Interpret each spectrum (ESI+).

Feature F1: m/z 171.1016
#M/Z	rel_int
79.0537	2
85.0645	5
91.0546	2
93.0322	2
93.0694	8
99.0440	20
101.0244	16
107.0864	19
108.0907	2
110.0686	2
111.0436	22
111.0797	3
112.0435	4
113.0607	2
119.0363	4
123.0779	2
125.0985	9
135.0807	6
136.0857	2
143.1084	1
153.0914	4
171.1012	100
Main product ions: 111.0436 C6H7O2+, 107.0864 C8H11+, 101.0244 C4H5O3+, 99.0440 C5H7O2+. Ion formula C9H15O3+; adduct and structure open. May be an in-source fragment. It comes off at 4.2 min.

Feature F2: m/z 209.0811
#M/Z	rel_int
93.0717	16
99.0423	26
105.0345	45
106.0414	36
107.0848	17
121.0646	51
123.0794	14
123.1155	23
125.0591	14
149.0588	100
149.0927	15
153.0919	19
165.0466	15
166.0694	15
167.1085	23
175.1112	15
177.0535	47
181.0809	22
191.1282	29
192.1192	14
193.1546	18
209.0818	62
Peaks explained: 149.0588 C9H9O2+, 121.0646 C8H9O+. Ion formula C11H13O4+; adduct and structure open. It comes off at 4.3 min.
Ranked candidates: 25% Genipin, COC(=O)C1=COC(O)C2C(CO)=CCC12 as [M+H-H2O]+ | 6% COC(=O)C1=COC2OCC3=CCC1C32 as [M+H]+ | 69% none of these

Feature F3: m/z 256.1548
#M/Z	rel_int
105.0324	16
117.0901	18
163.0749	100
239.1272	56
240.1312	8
Fragments: 239.1272 C13H19O4+, 163.0749 C10H11O2+, 117.0901 C6H13O2+, 105.0324 C7H5O+. Likely formula C13H18O4 ([M+NH4]+, ion C13H22NO4+). Likely class: Benzene and substituted derivatives. It comes off at 4.3 min.

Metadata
Source given for the study: Homo sapiens
Acquired on: maXis
Study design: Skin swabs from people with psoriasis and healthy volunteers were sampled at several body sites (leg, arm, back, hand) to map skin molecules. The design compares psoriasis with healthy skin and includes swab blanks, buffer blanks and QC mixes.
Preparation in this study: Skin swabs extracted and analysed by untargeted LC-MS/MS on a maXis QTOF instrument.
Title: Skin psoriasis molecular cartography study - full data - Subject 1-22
